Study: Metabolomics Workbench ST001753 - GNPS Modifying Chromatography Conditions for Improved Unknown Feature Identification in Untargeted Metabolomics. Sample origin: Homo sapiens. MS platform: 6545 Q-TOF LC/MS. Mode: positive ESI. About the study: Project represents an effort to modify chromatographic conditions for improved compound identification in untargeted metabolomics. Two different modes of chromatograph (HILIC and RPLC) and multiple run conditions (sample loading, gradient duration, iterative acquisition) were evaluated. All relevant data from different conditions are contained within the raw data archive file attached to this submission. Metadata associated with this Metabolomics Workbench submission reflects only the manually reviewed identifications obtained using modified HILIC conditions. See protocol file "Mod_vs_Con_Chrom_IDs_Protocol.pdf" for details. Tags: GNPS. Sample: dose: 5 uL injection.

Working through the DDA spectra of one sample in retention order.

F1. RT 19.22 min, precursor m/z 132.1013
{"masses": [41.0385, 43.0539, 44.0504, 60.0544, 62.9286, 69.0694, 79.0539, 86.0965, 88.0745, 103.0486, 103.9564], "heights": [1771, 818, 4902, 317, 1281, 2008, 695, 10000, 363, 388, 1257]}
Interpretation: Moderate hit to Leucine, O=C(O)C(N)CC(C)C; C6H13NO2 as [M+H]+. The formula is firmer than the structure. Alternative with the same formula: Norleucine (CCCCC(N)C(=O)O). (Organic acids and derivatives / Carboxylic acids and derivatives).
Fragment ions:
41.0385 C3H5+ loss of C3H9NO2
43.0539 C3H7+ loss of C3H7NO2
44.0504 C2H6N+ loss of C4H8O2
69.0694 C5H9+ loss of CH5NO2
86.0965 C5H12N+ loss of CH2O2

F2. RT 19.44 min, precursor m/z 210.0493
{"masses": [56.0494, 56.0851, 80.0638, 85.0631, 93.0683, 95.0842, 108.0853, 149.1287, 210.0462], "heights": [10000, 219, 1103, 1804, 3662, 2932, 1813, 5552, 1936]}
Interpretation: No annotation.

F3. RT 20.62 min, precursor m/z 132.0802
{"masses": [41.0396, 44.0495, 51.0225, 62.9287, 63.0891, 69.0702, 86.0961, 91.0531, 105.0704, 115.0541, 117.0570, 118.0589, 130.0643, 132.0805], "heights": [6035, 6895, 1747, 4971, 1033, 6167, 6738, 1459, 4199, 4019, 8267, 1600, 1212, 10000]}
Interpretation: Composition C9H10N+; not identified further. Likely class: Indoles and derivatives.
Fragment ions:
41.0396 C3H5+ loss of C6H5N
44.0495 C2H6N+ loss of C7H4
51.0225 C4H3+ loss of C5H7N
91.0531 C7H7+ loss of C2H3N
105.0704 C8H9+ loss of HCN
115.0541 C9H7+ loss of NH3
117.0570 C8H7N+•
132.0805 C9H10N+ (precursor)

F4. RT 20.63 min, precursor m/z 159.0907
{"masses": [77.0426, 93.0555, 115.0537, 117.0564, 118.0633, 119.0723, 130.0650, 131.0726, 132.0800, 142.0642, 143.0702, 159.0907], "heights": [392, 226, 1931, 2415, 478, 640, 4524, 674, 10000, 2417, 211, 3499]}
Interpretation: C10H11N2+; most likely C10H10N2 as [M+H]+. No structure assigned.
Candidates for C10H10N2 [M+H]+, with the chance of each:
15% 1,2,3,4-tetrahydropyrrolo[2,3-b]indole, c1ccc2c3c([nH]c2c1)NCC3
85% none of these
Fragment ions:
115.0537 C9H7+ loss of CH4N2
117.0564 C8H7N+•
130.0650 C9H8N+ loss of CH3N
132.0800 C9H10N+ loss of HCN
142.0642 C10H8N+ loss of NH3
159.0907 C10H11N2+ (precursor)

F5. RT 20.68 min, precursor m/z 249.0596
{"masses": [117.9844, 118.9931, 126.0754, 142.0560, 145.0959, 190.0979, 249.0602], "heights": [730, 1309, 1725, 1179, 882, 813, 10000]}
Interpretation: No annotation.

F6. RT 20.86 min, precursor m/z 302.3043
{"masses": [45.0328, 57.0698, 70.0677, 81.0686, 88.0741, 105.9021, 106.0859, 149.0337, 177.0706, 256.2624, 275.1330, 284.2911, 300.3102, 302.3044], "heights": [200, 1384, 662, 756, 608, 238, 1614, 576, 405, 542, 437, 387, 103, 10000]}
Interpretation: C18H40NO2+; most likely C18H39NO2 as [M+H]+. No structure assigned.
Candidates, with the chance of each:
16% 2,2'-(Tetradecylimino)diethanol, CCCCCCCCCCCCCCN(CCO)CCO as [M+H]+
4% stearic acid, CCCCCCCCCCCCCCCCCC(=O)O as [M+NH4]+
80% none of these
Fragment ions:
45.0328 C2H5O+
57.0698 C4H9+
81.0686 C6H9+
106.0859 C4H12NO2+
256.2624 C16H34NO+ loss of C2H6O
302.3044 C18H40NO2+ (precursor)

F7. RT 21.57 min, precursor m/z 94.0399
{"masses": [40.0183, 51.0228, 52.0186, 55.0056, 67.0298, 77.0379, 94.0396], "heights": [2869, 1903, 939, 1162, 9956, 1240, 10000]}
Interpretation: C4H4N3+; most likely C4H3N3 as [M+H]+. No structure assigned.
Candidates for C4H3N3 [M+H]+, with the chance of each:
8% 1H-imidazole-5-carbonitrile, N#Cc1cnc[nH]1
7% 2-(aminomethylidene)propanedinitrile, N#CC(C#N)=CN
85% none of these
Fragment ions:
40.0183 C2H2N+ loss of C2H2N2
52.0186 C3H2N+ loss of CH2N2
67.0298 C3H3N2+ loss of HCN
94.0396 C4H4N3+ (precursor)

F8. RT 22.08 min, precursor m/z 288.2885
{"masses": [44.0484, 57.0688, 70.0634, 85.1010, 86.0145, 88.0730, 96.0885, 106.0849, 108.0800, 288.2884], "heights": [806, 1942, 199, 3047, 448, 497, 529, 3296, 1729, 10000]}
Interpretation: Composition C17H38NO2+; not identified further.
Fragment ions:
57.0688 C4H9+
85.1010 C6H13+
288.2884 C17H38NO2+ (precursor)

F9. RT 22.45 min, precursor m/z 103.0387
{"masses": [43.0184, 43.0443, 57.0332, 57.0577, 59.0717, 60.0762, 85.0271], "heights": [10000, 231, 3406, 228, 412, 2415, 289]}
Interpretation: Composition C4H7O3+; not identified further.
Fragment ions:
43.0184 C2H3O+ loss of C2H4O2
57.0332 C3H5O+ loss of CH2O2

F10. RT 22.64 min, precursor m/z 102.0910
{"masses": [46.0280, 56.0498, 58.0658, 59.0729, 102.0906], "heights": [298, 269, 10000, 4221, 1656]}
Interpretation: Composition C5H12NO+; not identified further. May be an in-source fragment.
Fragment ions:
58.0658 C3H8N+ loss of C2H4O
102.0906 C5H12NO+ (precursor)

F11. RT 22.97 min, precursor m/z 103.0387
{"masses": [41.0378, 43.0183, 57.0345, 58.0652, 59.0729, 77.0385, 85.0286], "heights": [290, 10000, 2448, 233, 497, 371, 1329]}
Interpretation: Composition C4H7O3+; not identified further.
Fragment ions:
43.0183 C2H3O+ loss of C2H4O2
57.0345 C3H5O+ loss of CH2O2
85.0286 C4H5O2+ loss of H2O

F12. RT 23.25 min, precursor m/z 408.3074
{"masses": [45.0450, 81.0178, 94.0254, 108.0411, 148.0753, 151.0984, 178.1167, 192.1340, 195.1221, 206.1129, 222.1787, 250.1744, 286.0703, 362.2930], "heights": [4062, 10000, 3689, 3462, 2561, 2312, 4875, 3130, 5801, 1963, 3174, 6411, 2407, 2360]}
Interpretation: Unknown.

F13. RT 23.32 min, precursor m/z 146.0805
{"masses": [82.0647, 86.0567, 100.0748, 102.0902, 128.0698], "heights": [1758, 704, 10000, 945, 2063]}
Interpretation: C6H12NO3+; most likely C6H11NO3 as [M+H]+. No structure assigned. Likely class: Carboxylic acids and derivatives.
Fragment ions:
82.0647 C5H8N+ loss of CH2O2 + H2O
100.0748 C5H10NO+ loss of CH2O2
102.0902 C5H12NO+ loss of CO2
128.0698 C6H10NO2+ loss of H2O

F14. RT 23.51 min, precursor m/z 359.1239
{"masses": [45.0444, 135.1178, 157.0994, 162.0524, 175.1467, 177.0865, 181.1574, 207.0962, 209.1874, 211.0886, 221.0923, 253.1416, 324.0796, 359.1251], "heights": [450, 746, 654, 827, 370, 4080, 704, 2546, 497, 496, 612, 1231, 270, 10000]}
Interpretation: Not annotated.

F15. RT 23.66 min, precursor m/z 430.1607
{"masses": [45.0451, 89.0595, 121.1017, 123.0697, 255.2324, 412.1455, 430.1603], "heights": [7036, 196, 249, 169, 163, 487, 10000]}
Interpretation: No confident match or formula.

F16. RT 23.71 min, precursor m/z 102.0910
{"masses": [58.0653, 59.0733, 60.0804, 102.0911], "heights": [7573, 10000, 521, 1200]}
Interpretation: Composition C5H12NO+; not identified further.
Candidates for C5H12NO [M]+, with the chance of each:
14% Glycine betaine aldehyde, C[N+](C)(C)CC=O
5% 1,1,2-trimethylaziridin-1-ium-2-ol, CC1(O)C[N+]1(C)C
81% none of these
Fragment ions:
58.0653 C3H8N+ loss of C2H4O
60.0804 C3H10N+ loss of C2H2O
102.0911 C5H12NO+ (precursor)

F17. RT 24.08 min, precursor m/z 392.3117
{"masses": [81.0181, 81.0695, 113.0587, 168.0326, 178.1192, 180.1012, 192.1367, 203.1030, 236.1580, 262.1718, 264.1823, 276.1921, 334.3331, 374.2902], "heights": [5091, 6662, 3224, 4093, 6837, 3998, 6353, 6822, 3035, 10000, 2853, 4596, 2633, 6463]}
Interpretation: Not annotated.

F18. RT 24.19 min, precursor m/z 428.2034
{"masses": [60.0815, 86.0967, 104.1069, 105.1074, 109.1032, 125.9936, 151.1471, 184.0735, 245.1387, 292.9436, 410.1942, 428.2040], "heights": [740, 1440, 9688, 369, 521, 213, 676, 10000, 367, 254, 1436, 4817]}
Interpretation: Lipid LPC 9:1;O2 (C17H34NO9P, [M+H]+); chains and positions are not fixed.
Fragment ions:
60.0815 C3H10N+
86.0967 C5H12N+
104.1069 C5H14NO+
151.1471 C11H19+
184.0735 C5H15NO4P+
410.1942 C17H33NO8P+ loss of H2O
428.2040 C17H35NO9P+ (precursor)

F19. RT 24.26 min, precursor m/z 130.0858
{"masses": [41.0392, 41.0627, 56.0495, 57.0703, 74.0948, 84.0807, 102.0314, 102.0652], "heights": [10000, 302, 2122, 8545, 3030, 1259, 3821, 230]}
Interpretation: C6H12NO2+; most likely C6H11NO2 as [M+H]+. No structure assigned.
Candidates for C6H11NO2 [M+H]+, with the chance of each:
21% Pipecolic acid, O=C(O)C1CCCCN1
3% 2-imino-4-methylpentanoic acid, CC(C)CC(=N)C(=O)O
76% none of these
Fragment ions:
41.0392 C3H5+ loss of C3H7NO2
56.0495 C3H6N+ loss of C3H6O2
57.0703 C4H9+ loss of C2H3NO2
84.0807 C5H10N+ loss of CH2O2

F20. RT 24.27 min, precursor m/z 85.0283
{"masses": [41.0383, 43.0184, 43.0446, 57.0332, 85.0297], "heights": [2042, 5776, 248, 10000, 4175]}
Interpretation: Composition C4H5O2+; not identified further.
Fragment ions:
41.0383 C3H5+ loss of CO2
43.0184 C2H3O+ loss of C2H2O
57.0332 C3H5O+ loss of CO

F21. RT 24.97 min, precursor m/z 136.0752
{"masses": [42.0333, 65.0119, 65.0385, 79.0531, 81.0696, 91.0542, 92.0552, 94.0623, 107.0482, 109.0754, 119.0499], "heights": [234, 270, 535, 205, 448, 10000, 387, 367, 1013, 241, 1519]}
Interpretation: Composition C8H10NO+; not identified further. Likely class: Phenols. May be an in-source fragment.
Fragment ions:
65.0385 C5H5+ loss of C3H5NO
81.0696 C6H9+ loss of C2HNO
91.0542 C7H7+ loss of CH3NO
107.0482 C7H7O+ loss of CH3N
119.0499 C8H7O+ loss of NH3

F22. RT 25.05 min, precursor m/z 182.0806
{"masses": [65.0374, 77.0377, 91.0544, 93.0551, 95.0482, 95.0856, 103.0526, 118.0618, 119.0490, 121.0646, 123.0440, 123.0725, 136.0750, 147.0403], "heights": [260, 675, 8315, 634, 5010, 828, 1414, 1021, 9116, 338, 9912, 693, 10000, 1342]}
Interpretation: Neutral formula C9H11NO3 ([M+H]+); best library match Tyrosine, SMILES NC(Cc1ccc(O)cc1)C(=O)O. Regioisomers cannot be ruled out by MS2. Class: Organic acids and derivatives / Carboxylic acids and derivatives.
Fragment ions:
91.0544 C7H7+ benzyl/tropylium
95.0482 C6H7O+ loss of C3H5NO2
119.0490 C8H7O+ loss of CH5NO2
123.0440 C7H7O2+ loss of C2H5NO
136.0750 C8H10NO+ tyrosine immonium

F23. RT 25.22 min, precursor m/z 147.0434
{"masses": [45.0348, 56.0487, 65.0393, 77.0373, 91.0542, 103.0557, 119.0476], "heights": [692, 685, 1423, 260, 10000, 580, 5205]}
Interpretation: Composition C9H7O2+; not identified further.
Fragment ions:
65.0393 C5H5+ loss of C4H2O2
91.0542 C7H7+ loss of C2O2

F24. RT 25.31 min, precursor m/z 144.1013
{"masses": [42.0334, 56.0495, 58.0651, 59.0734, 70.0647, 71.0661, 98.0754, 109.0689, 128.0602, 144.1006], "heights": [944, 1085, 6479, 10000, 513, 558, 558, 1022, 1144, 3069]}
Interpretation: Composition C7H14NO2+; not identified further.
Candidates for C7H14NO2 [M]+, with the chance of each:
15% trimethyl-(2-oxooxolan-3-yl)azanium, C[N+](C)(C)C1CCOC1=O
7% 4-(trimethylammonio)but-2-enoate, C[N+](C)(C)CC=CC(=O)O
78% none of these
Fragment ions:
42.0334 C2H4N+
56.0495 C3H6N+ loss of C4H8O2
58.0651 C3H8N+ loss of C4H6O2
70.0647 C4H8N+ loss of C3H6O2
144.1006 C7H14NO2+ (precursor)

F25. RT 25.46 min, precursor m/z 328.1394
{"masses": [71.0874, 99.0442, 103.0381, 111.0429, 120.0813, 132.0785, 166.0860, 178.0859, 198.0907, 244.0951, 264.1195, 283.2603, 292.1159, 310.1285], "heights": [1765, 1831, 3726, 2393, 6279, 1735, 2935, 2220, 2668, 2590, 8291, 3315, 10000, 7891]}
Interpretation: C15H22NO7+; most likely C15H21NO7 as [M+H]+. No structure assigned.
Fragment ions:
99.0442 C5H7O2+
103.0381 C4H7O3+
111.0429 C6H7O2+
120.0813 C8H10N+
166.0860 C9H12NO2+
178.0859 C10H12NO2+
198.0907 C13H12NO+
244.0951 C14H14NO3+ loss of CH8O4
292.1159 C15H18NO5+ loss of 2 H2O
310.1285 C15H20NO6+ loss of H2O

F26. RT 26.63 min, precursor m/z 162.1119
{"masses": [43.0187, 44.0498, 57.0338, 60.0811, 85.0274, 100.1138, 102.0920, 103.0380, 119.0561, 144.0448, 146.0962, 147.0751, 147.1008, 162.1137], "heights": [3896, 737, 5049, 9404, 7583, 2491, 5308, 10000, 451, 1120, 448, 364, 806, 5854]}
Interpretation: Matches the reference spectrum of Carnitine. Formula C7H16NO3, ion [M]+, structure C[N+](C)(C)CC(O)CC(=O)O. Stereochemistry is not determined. (Organonitrogen compounds).
Fragment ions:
43.0187 C2H3O+
44.0498 C2H6N+
57.0338 C3H5O+
60.0811 C3H10N+ protonated trimethylamine
85.0274 C4H5O2+ acylcarnitine marker
102.0920 C5H12NO+ loss of C2H4O2
103.0380 C4H7O3+ loss of C3H9N
162.1137 C7H16NO3+ (precursor)

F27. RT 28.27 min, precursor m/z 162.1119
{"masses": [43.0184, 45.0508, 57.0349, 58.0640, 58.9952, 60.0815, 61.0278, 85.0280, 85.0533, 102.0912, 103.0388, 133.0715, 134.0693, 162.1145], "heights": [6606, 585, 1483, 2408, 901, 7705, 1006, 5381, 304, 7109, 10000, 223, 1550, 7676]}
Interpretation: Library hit: Carnitine; C7H15NO3; [M+H]+; C[N+](C)(C)CC(O)CC(=O)[O-]. (Organonitrogen compounds).
Fragment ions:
43.0184 C2H3O+
58.0640 C3H8N+ dimethyliminium
60.0815 C3H10N+ protonated trimethylamine
61.0278 C2H5O2+
85.0280 C4H5O2+ acylcarnitine marker
102.0912 C5H12NO+ loss of C2H4O2
103.0388 C4H7O3+ loss of C3H9N

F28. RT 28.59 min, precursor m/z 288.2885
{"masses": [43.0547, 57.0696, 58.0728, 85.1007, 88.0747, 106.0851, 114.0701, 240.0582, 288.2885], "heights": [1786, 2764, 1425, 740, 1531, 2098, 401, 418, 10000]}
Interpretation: Composition C17H38NO2+; not identified further.
Fragment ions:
43.0547 C3H7+
57.0696 C4H9+
85.1007 C6H13+
288.2885 C17H38NO2+ (precursor)

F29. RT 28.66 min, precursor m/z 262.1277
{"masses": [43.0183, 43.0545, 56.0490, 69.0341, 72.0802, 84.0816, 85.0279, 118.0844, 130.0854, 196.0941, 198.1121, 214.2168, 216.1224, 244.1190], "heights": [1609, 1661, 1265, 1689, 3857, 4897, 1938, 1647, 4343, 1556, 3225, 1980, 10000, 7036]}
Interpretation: Composition C11H20NO6+; not identified further. Likely class: Carboxylic acids and derivatives.
Fragment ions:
43.0183 C2H3O+
43.0545 C3H7+
56.0490 C3H6N+
69.0341 C4H5O+
72.0802 C4H10N+
84.0816 C5H10N+
85.0279 C4H5O2+
130.0854 C6H12NO2+
198.1121 C10H16NO3+ loss of CH2O2 + H2O
216.1224 C10H18NO4+ loss of CH2O2
244.1190 C11H18NO5+ loss of H2O

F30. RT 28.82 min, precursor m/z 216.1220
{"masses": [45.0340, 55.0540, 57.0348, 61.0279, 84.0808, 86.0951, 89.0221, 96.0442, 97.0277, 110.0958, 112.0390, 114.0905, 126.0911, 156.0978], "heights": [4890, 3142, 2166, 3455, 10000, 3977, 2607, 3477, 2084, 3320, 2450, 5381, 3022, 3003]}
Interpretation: Composition C10H18NO4+; not identified further.
Fragment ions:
45.0340 C2H5O+
55.0540 C4H7+
61.0279 C2H5O2+
84.0808 C5H10N+
86.0951 C5H12N+
89.0221 C3H5O3+
96.0442 C5H6NO+
97.0277 C5H5O2+
110.0958 C7H12N+
112.0390 C5H6NO2+
114.0905 C6H12NO+
126.0911 C7H12NO+ loss of C3H6O3

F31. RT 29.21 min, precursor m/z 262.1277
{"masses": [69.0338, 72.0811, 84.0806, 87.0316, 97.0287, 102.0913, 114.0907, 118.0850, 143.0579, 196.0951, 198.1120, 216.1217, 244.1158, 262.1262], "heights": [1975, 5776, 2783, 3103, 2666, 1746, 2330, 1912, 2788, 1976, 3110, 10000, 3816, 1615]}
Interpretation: Composition C11H20NO6+; not identified further. Likely class: Carboxylic acids and derivatives.
Fragment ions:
69.0338 C4H5O+
72.0811 C4H10N+
84.0806 C5H10N+
97.0287 C5H5O2+
102.0913 C5H12NO+
114.0907 C6H12NO+
118.0850 C5H12NO2+
196.0951 C10H14NO3+ loss of CH6O3
198.1120 C10H16NO3+ loss of CH2O2 + H2O
216.1217 C10H18NO4+ loss of CH2O2
244.1158 C11H18NO5+ loss of H2O
262.1262 C11H20NO6+ (precursor)

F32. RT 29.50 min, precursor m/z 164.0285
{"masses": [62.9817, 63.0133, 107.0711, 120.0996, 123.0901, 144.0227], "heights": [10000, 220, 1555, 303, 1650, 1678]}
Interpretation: Unknown.

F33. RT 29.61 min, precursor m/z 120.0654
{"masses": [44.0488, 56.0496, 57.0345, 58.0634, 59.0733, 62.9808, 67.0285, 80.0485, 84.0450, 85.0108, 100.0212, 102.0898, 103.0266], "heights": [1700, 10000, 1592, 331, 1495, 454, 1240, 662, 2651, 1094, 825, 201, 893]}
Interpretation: C4H10NO3+; most likely C4H9NO3 as [M+H]+. No structure assigned.
Candidates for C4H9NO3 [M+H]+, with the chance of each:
13% threonine, CC(O)C(N)C(=O)O
6% 4-amino-4-hydroxybutanoic acid, NC(O)CCC(=O)O
5% .gamma.-Amino-.beta.-hydroxybutyric acid, NCC(O)CC(=O)O
4% Homoserine, NC(CCO)C(=O)O
72% none of these
Fragment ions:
44.0488 C2H6N+ loss of C2H4O3
56.0496 C3H6N+ loss of CH2O2 + H2O
57.0345 C3H5O+ loss of CH5NO2
84.0450 C4H6NO+ loss of 2 H2O
